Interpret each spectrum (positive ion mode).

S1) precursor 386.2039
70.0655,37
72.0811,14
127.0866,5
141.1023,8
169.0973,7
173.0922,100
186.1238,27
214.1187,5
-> Ion C16H28N5O6+, likely [M+H]+ of C16H27N5O6; structure open. (p = 1.00). It comes off at 0.5 min.
Assigned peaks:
- m/z 70.0655 C4H8N+
- m/z 72.0811 C4H10N+
- m/z 127.0866 C6H11N2O+
- m/z 141.1023 C7H13N2O+
- m/z 169.0973 C8H13N2O2+
- m/z 173.0922 C7H13N2O3+
- m/z 186.1238 C8H16N3O2+
- m/z 214.1187 C9H16N3O3+
Possible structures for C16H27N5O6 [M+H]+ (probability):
- CC(C)C(NC(=O)C(N)CC(N)=O)C(=O)N1CCCC1C(=O)NCC(=O)O (in silico) 22%
- other 78%

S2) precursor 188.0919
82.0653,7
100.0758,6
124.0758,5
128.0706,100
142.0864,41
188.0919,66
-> Ion C8H14NO4+, likely [M+H]+ of C8H13NO4; structure open. (p = 0.98). It comes off at 0.4 min.
Assigned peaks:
- m/z 82.0653 C5H8N+
- m/z 100.0758 C5H10NO+ (C3H4O3 lost)
- m/z 124.0758 C7H10NO+ (CH2O2 + H2O lost)
- m/z 128.0706 C6H10NO2+ (C2H4O2 lost)
- m/z 142.0864 C7H12NO2+ (CH2O2 lost)
- m/z 188.0919 C8H14NO4+ precursor
Possible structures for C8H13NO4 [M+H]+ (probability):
- 1-(2-carboxyethyl)pyrrolidine-2-carboxylic acid, O=C(O)CCN1CCCC1C(=O)O 46%
- other 54%

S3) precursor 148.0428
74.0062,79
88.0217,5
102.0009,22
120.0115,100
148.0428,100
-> The ion is C5H10NO2S+. Likely class: Carboxylic acids and derivatives. (p = 0.99). It comes off at 0.3 min.
Assigned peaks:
- m/z 74.0062 C2H4NS+ (C3H6O2 lost)
- m/z 88.0217 C3H6NS+ (C2H4O2 lost)
- m/z 102.0009 C3H4NOS+ (C2H6O lost)
- m/z 120.0115 C3H6NO2S+ (C2H4 lost)
- m/z 148.0428 C5H10NO2S+ precursor

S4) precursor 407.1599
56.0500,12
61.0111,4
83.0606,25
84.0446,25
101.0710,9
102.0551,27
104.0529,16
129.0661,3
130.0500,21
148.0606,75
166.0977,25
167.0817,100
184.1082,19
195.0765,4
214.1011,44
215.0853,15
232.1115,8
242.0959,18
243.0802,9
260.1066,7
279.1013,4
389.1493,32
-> Ion C15H27N4O7S+, likely [M+H]+ of C15H26N4O7S; structure open. (p = 0.99). It comes off at 0.5 min.
Assigned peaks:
- m/z 56.0500 C3H6N+
- m/z 83.0606 C4H7N2+
- m/z 84.0446 C4H6NO+
- m/z 101.0710 C4H9N2O+
- m/z 102.0551 C4H8NO2+
- m/z 104.0529 C4H10NS+
- m/z 130.0500 C5H8NO3+
- m/z 148.0606 C5H10NO4+
- m/z 166.0977 C8H12N3O+
- m/z 167.0817 C8H11N2O2+
- m/z 184.1082 C8H14N3O2+
- m/z 195.0765 C9H11N2O3+
- m/z 214.1011 C9H16N3OS+
- m/z 215.0853 C9H15N2O2S+
- m/z 232.1115 C9H18N3O2S+
- m/z 242.0959 C10H16N3O2S+
- m/z 243.0802 C10H15N2O3S+
- m/z 260.1066 C10H18N3O3S+
- m/z 279.1013 C10H19N2O5S+
- m/z 389.1493 C15H25N4O6S+ (H2O lost)
Possible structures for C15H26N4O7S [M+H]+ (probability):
- Gln-Met-Glu, CSCCC(NC(=O)C(N)CCC(N)=O)C(=O)NC(CCC(=O)O)C(=O)O 47%
- other 53%

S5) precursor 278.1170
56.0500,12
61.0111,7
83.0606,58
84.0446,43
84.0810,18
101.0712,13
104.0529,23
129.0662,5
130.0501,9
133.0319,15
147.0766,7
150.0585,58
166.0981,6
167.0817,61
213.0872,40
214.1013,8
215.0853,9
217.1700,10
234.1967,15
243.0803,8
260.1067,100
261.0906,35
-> Ion C10H20N3O4S+, likely [M+H]+ of C10H19N3O4S; structure open. (p = 0.98). It comes off at 0.5 min.
Assigned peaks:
- m/z 56.0500 C3H6N+
- m/z 61.0111 C2H5S+
- m/z 83.0606 C4H7N2+
- m/z 84.0446 C4H6NO+
- m/z 84.0810 C5H10N+
- m/z 101.0712 C4H9N2O+
- m/z 104.0529 C4H10NS+
- m/z 129.0662 C5H9N2O2+
- m/z 130.0501 C5H8NO3+
- m/z 133.0319 C5H9O2S+
- m/z 147.0766 C5H11N2O3+
- m/z 150.0585 C5H12NO2S+
- m/z 166.0981 C8H12N3O+
- m/z 167.0817 C8H11N2O2+
- m/z 213.0872 C9H13N2O4+ (CH7NS lost)
- m/z 214.1013 C9H16N3OS+ (CH2O2 + H2O lost)
- m/z 215.0853 C9H15N2O2S+ (CH5NO2 lost)
- m/z 243.0803 C10H15N2O3S+ (H2O + NH3 lost)
- m/z 260.1067 C10H18N3O3S+ (H2O lost)
- m/z 261.0906 C10H17N2O4S+ (NH3 lost)
Possible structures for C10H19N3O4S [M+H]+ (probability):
- Gln-Met, CSCCC(NC(=O)C(N)CCC(N)=O)C(=O)O 45%
- other 55%

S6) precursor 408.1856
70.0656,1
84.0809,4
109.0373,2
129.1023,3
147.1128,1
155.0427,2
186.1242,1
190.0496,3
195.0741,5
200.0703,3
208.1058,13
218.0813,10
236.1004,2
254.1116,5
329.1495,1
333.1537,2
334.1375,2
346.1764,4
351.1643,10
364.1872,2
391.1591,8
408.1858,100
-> Ion C16H27N5NaO6+, likely [M+Na]+ of C16H27N5O6; structure open. (p = 0.94). It comes off at 0.5 min.
Assigned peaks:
- m/z 70.0656 C4H8N+
- m/z 84.0809 C5H10N+
- m/z 109.0373 C3H6N2NaO+
- m/z 129.1023 C6H13N2O+
- m/z 147.1128 C6H15N2O2+
- m/z 155.0427 C4H8N2NaO3+
- m/z 186.1242 C8H16N3O2+
- m/z 190.0496 C10H8NO3+
- m/z 195.0741 C7H12N2NaO3+
- m/z 200.0703 C12H10NO2+
- m/z 208.1058 C8H15N3NaO2+
- m/z 218.0813 C12H12NO3+
- m/z 236.1004 C9H15N3NaO3+
- m/z 254.1116 C9H17N3NaO4+
- m/z 333.1537 C14H22N4NaO4+ (C2H5NO2 lost)
- m/z 334.1375 C14H21N3NaO5+ (C2H6N2O lost)
- m/z 351.1643 C14H24N4NaO5+ (C2H3NO lost)
- m/z 391.1591 C16H24N4NaO6+ (NH3 lost)
- m/z 408.1858 C16H27N5NaO6+ precursor
Possible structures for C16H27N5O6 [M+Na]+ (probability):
- CC(C)C(NC(=O)C(N)CC(N)=O)C(=O)N1CCCC1C(=O)NCC(=O)O (in silico) 21%
- other 79%

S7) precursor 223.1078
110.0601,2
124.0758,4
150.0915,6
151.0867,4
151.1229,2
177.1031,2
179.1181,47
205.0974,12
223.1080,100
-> Ion C11H15N2O3+, likely [M+H]+ of C11H14N2O3; structure open. (p = 0.88). It comes off at 0.5 min.
Assigned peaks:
- m/z 110.0601 C6H8NO+
- m/z 124.0758 C7H10NO+ (C4H5NO2 lost)
- m/z 150.0915 C9H12NO+ (C2H3NO2 lost)
- m/z 151.0867 C8H11N2O+ (C3H4O2 lost)
- m/z 151.1229 C9H15N2+ (C2O3 lost)
- m/z 179.1181 C10H15N2O+ (CO2 lost)
- m/z 205.0974 C11H13N2O2+ (H2O lost)
- m/z 223.1080 C11H15N2O3+ precursor

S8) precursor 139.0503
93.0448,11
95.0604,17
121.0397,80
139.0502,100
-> [M+H]+ of Urocanic acid (C6H6N2O2); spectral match. O=C(O)C=Cc1c[nH]cn1. It comes off at 0.4 min.
Assigned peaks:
- m/z 93.0448 C5H5N2+ (CH2O2 lost)
- m/z 95.0604 C5H7N2+ (CO2 lost)
- m/z 121.0397 C6H5N2O+ (H2O lost)
- m/z 139.0502 C6H7N2O2+ precursor

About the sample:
Organism listed for the study: Bacteria
Instrument: Q Exactive
This injection: strain: JB182
Dataset: Cheese culture extracts 20190516
Tags: cheese, bacteria, siderophore
